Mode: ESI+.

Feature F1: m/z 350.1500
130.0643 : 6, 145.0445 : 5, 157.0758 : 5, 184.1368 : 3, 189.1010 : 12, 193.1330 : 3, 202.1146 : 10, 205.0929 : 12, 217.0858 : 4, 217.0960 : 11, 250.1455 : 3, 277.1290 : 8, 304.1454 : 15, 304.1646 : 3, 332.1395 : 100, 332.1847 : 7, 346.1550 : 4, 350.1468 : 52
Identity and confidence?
C20H20N3O3+; most likely C20H19N3O3 as [M+H]+. No structure assigned. Retention time: 15.3 min.
Annotated peaks: m/z 130.0643 C9H8N+; m/z 157.0758 C10H9N2+; m/z 189.1010 C11H13N2O+; m/z 217.0858 C13H13O3+; m/z 217.0960 C12H13N2O2+; m/z 304.1454 C19H18N3O+; m/z 332.1395 C20H18N3O2+; m/z 350.1468 precursor
Ranked candidates for C20H19N3O3 [M+H]+: 0.48 O=C1NC(Cc2ccccc2)C(=O)N2C1CC1(O)c3ccccc3NC21; 0.05 O=C1NC(Cc2cn(O)c3ccccc23)C(=O)NC1Cc1ccccc1; 0.47 none of these

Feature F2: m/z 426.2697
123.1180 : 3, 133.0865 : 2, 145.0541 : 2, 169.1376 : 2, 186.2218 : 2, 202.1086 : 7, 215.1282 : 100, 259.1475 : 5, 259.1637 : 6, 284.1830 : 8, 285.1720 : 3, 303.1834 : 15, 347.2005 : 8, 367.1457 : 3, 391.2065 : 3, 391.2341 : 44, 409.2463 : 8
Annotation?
C19H40NO9+; most likely C19H36O9 as [M+NH4]+. No structure assigned. Retention time: 15.3 min.
Annotated peaks: m/z 202.1086 C9H16NO4+; m/z 215.1282 C11H19O4+; m/z 391.2341 C19H35O8+; m/z 409.2463 C19H37O9+
Ranked candidates for C19H36O9 [M+NH4]+: 0.19 O=C(O)CCCCCCCC(=O)OCCOCCOCCOCCOCCO (in silico); 0.81 none of these

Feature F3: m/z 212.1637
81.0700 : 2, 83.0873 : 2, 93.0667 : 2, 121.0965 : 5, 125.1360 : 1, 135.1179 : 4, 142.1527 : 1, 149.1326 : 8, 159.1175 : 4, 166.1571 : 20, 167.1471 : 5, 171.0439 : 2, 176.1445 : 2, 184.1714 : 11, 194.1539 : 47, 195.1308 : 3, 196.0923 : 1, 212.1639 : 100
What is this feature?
Ion formula C12H22NO2+; adduct and structure open. Retention time: 15.3 min.
Annotated peaks: m/z 83.0873 C6H11+; m/z 135.1179 C10H15+; m/z 149.1326 C11H17+; m/z 159.1175 C12H15+; m/z 184.1714 C11H22NO+; m/z 194.1539 C12H20NO+; m/z 212.1639 precursor
Ranked candidates for C12H21NO2 [M+H]+: 0.45 azacyclotridecane-2,13-dione, O=C1CCCCCCCCCCC(=O)N1; 0.04 3-heptylpiperidine-2,6-dione, CCCCCCCC1CCC(=O)NC1=O; 0.51 none of these

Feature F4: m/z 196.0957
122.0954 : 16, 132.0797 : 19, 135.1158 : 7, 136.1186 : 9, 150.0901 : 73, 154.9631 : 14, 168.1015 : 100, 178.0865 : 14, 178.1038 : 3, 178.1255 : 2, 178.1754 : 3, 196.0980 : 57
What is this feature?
C10H14NO3+; most likely C10H13NO3 as [M+H]+. No structure assigned. Retention time: 15.4 min.
Annotated peaks: m/z 122.0954 C8H12N+; m/z 132.0797 C9H10N+; m/z 150.0901 C9H12NO+; m/z 168.1015 C9H14NO2+; m/z 178.0865 C10H12NO2+; m/z 196.0980 precursor

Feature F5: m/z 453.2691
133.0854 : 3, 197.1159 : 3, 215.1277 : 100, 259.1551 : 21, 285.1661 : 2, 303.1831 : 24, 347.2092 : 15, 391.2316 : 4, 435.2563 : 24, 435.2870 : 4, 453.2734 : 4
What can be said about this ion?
C21H41O10+; most likely C21H40O10 as [M+H]+. No structure assigned. Retention time: 15.5 min.
Annotated peaks: m/z 215.1277 C11H19O4+; m/z 259.1551 C13H23O5+; m/z 303.1831 C15H27O6+; m/z 347.2092 C17H31O7+; m/z 391.2316 C19H35O8+; m/z 435.2563 C21H39O9+; m/z 453.2734 precursor
Ranked candidates for C21H40O10 [M+H]+: 0.09 O=C(CCCCCCCC(=O)OCCOCCOCCO)OCCOCCOCCO (in silico); 0.04 O=C(O)CCCCCCCC(=O)OCCOCCOCCOCCOCCOCCO (in silico); 0.87 none of these

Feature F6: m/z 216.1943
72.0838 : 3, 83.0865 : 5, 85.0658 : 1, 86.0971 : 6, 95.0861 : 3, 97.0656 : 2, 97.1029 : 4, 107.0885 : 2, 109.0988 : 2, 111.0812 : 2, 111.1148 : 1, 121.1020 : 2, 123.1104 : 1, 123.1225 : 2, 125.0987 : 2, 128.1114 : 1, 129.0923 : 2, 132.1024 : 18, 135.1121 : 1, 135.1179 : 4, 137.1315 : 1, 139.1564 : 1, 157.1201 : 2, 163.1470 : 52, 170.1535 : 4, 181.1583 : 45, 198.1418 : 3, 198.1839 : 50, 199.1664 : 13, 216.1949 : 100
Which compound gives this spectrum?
Ion formula C12H26NO2+; adduct and structure open. Retention time: 15.5 min.
Annotated peaks: m/z 83.0865 C6H11+; m/z 86.0971 C5H12N+; m/z 95.0861 C7H11+; m/z 97.1029 C7H13+; m/z 121.1020 C9H13+; m/z 129.0923 C7H13O2+; m/z 132.1024 C6H14NO2+; m/z 135.1179 C10H15+; m/z 163.1470 C12H19+; m/z 170.1535 C10H20NO+; m/z 181.1583 C12H21O+; m/z 198.1839 C12H24NO+; m/z 216.1949 precursor

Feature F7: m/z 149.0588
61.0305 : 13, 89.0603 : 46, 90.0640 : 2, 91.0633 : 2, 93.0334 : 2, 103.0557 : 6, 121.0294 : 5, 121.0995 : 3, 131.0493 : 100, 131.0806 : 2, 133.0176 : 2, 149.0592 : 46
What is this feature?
Ion formula C9H9O2+; adduct and structure open. Retention time: 15.6 min.
Annotated peaks: m/z 103.0557 C8H7+; m/z 121.0294 C7H5O2+; m/z 131.0493 C9H7O+; m/z 149.0592 precursor

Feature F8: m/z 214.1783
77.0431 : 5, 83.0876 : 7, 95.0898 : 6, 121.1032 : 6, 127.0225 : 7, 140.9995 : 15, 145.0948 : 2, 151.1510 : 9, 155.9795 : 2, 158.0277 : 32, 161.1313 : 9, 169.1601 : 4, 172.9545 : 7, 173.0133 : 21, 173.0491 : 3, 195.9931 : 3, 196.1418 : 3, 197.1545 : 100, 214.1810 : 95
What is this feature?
Ion formula C12H24NO2+; adduct and structure open. Retention time: 15.7 min.
Annotated peaks: m/z 121.1032 C9H13+; m/z 161.1313 C12H17+; m/z 197.1545 C12H21O2+; m/z 214.1810 precursor

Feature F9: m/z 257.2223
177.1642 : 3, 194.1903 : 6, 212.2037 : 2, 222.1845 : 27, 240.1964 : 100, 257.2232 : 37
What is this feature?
Ion formula C14H29N2O2+; adduct and structure open. Class: Fatty Acyls. Retention time: 15.8 min.
Annotated peaks: m/z 194.1903 C13H24N+; m/z 222.1845 C14H24NO+; m/z 240.1964 C14H26NO2+; m/z 257.2232 precursor
Ranked candidates for C14H28N2O2 [M+H]+: 0.24 tetradecanediamide, NC(=O)CCCCCCCCCCCCC(N)=O; 0.76 none of these

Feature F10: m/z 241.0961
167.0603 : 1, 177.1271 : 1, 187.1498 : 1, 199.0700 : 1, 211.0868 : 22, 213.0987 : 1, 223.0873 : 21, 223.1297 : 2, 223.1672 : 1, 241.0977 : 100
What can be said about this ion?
C14H13N2O2+; most likely C14H12N2O2 as [M+H]+. No structure assigned. Retention time: 15.9 min.
Annotated peaks: m/z 167.0603 C11H7N2+; m/z 211.0868 C13H11N2O+; m/z 223.0873 C14H11N2O+; m/z 241.0977 precursor
Ranked candidates for C14H12N2O2 [M+H]+: 0.14 3-hydroxy-1-(9H-pyrido[3,4-b]indol-1-yl)propan-1-one, O=C(CCO)c1nccc2c1[nH]c1ccccc12 (in silico); 0.86 none of these

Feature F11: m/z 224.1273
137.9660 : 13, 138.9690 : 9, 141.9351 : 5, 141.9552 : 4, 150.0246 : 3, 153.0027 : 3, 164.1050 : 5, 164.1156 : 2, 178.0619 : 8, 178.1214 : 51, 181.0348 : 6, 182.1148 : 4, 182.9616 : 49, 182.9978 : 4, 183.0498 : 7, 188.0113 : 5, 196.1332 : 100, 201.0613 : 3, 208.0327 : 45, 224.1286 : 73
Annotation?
Ion formula C12H18NO3+; adduct and structure open. Retention time: 15.9 min.
Annotated peaks: m/z 178.1214 C11H16NO+; m/z 196.1332 C11H18NO2+; m/z 224.1286 precursor

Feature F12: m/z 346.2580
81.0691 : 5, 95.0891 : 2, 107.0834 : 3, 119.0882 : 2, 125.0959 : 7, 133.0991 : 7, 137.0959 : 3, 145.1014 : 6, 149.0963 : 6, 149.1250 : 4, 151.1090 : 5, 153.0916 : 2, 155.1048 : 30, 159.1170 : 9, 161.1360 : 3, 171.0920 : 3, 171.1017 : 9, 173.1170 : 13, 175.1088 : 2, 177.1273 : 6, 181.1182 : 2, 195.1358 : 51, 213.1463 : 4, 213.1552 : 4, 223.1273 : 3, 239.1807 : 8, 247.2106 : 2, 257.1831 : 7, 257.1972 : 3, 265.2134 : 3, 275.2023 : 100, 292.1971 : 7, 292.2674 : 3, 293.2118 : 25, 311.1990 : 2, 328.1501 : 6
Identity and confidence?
Ion formula C18H36NO5+; adduct and structure open. Retention time: 15.9 min.
Annotated peaks: m/z 81.0691 C6H9+; m/z 125.0959 C8H13O+; m/z 145.1014 C11H13+; m/z 149.0963 C10H13O+; m/z 159.1170 C12H15+; m/z 171.1017 C9H15O3+; m/z 173.1170 C9H17O3+; m/z 177.1273 C12H17O+; m/z 213.1463 C12H21O3+; m/z 275.2023 C18H27O2+; m/z 293.2118 C18H29O3+

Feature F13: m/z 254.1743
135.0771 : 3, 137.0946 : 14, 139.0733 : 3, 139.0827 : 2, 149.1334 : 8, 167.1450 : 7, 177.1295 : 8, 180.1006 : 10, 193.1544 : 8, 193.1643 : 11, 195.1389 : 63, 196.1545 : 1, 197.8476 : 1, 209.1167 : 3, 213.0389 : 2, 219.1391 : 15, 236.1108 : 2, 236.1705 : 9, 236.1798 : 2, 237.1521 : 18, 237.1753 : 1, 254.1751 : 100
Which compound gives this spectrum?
Ion formula C14H24NO3+; adduct and structure open. Retention time: 15.9 min.
Annotated peaks: m/z 137.0946 C9H13O+; m/z 149.1334 C11H17+; m/z 167.1450 C11H19O+; m/z 177.1295 C12H17O+; m/z 180.1006 C10H14NO2+; m/z 195.1389 C12H19O2+; m/z 209.1167 C12H17O3+; m/z 219.1391 C14H19O2+; m/z 254.1751 precursor
Ranked candidates for C14H23NO3 [M+H]+: 0.06 2-(2,4-ditert-butyl-5-oxofuran-2-yl)acetamide, CC(C)(C)C1=CC(CC(N)=O)(C(C)(C)C)OC1=O; 0.04 CC(C)C1C(=O)NC(=O)CC12CCOC(C)(C)C2; 0.03 CCCC1C(=O)NC(=O)CC12CCOC(C)(C)C2; 0.87 none of these

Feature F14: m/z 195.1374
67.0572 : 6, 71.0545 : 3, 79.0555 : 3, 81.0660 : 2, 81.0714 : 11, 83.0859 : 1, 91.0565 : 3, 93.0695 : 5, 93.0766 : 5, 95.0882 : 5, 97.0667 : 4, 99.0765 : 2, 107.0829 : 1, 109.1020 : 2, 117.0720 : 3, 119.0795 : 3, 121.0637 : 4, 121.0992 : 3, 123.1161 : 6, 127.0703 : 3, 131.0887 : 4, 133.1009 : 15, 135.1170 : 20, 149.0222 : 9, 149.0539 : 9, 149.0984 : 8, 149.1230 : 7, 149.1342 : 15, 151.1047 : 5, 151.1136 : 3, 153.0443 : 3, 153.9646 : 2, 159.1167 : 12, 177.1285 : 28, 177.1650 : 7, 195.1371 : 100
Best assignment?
Ion formula C12H19O2+; adduct and structure open. Retention time: 16.0 min.
Annotated peaks: m/z 79.0555 C6H7+; m/z 81.0714 C6H9+; m/z 93.0695 C7H9+; m/z 97.0667 C6H9O+; m/z 109.1020 C8H13+; m/z 121.0637 C8H9O+; m/z 123.1161 C9H15+; m/z 133.1009 C10H13+; m/z 135.1170 C10H15+; m/z 149.1342 C11H17+; m/z 151.1136 C10H15O+; m/z 159.1167 C12H15+; m/z 177.1285 C12H17O+; m/z 195.1371 precursor

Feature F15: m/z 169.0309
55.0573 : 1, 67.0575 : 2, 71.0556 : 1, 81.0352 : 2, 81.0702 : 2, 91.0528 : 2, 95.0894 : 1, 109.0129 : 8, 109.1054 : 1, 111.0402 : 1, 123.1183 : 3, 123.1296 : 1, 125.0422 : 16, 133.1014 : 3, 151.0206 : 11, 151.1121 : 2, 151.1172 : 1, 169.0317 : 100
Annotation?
C8H9O2S+; most likely C8H8O2S as [M+H]+. No structure assigned. Retention time: 16.0 min.
Annotated peaks: m/z 81.0352 C5H5O+; m/z 81.0702 C6H9+; m/z 91.0528 C7H7+; m/z 125.0422 C7H9S+; m/z 151.0206 C8H7OS+; m/z 169.0317 precursor
Ranked candidates for C8H8O2S [M+H]+: 0.10 4-methylsulfanylbenzoic acid, CSc1ccc(C(=O)O)cc1; 0.05 5,6-dihydro-4H-cyclopenta[b]thiophene-2-carboxylic acid, O=C(O)c1cc2c(s1)CCC2; 0.85 none of these

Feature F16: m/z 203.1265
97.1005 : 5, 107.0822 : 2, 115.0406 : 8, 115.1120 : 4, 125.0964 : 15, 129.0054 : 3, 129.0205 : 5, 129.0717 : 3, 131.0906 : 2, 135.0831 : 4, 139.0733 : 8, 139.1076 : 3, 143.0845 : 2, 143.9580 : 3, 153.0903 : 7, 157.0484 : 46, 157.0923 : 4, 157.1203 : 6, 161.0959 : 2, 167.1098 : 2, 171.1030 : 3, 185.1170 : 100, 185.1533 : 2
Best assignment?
C10H19O4+; most likely C10H18O4 as [M+H]+. No structure assigned. Retention time: 16.0 min.
Annotated peaks: m/z 97.1005 C7H13+; m/z 115.0406 C5H7O3+; m/z 115.1120 C7H15O+; m/z 125.0964 C8H13O+; m/z 153.0903 C9H13O2+; m/z 185.1170 C10H17O3+
Ranked candidates for C10H18O4 [M+H]+: 0.34 COC(=O)CCCCCCCC(=O)O; 0.06 Sebacic acid, O=C(O)CCCCCCCCC(=O)O; 0.60 none of these

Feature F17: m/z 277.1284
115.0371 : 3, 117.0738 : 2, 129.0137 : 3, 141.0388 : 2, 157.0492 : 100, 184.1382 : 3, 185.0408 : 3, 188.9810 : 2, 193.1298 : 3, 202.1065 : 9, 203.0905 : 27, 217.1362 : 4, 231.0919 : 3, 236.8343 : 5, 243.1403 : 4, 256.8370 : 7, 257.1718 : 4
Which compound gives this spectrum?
Ion formula C12H21O7+; adduct and structure open. Another ion of the same compound would help confirm this. Retention time: 16.0 min.
Annotated peaks: m/z 157.0492 C7H9O4+; m/z 203.0905 C9H15O5+

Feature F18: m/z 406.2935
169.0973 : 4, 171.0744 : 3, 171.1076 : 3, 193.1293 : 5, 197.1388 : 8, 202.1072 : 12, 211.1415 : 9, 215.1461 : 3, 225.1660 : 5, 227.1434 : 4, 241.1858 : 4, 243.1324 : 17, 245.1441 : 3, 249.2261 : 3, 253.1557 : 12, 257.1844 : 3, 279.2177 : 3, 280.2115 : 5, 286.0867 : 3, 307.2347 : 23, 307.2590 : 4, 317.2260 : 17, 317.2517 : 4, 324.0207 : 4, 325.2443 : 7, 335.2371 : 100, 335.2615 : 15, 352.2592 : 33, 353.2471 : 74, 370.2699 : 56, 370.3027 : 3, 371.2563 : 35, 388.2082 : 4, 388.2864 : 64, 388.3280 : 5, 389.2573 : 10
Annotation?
Ion formula C24H40NO4+; adduct and structure open. Retention time: 16.0 min.
Annotated peaks: m/z 202.1072 C9H16NO4+; m/z 317.2260 C24H29+; m/z 335.2371 C24H31O+; m/z 353.2471 C24H33O2+; m/z 370.2699 C24H36NO2+; m/z 371.2563 C24H35O3+; m/z 388.2864 C24H38NO3+

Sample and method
Instrument: TripleTOF 5600
Preparation in this study: Cell-free supernatant lyophilized, extracted with cold acetone, resuspended in water:acetonitrile 95:5. Phenyl-Hexyl nanoLC, TripleTOF 5600+ ESI positive, data-dependent acquisition.
Study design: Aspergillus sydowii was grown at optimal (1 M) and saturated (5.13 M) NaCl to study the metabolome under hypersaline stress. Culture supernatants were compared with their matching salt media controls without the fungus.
Run type: medium control
Material: culture medium
Treatment: 1 M NaCl (optimal)
Method: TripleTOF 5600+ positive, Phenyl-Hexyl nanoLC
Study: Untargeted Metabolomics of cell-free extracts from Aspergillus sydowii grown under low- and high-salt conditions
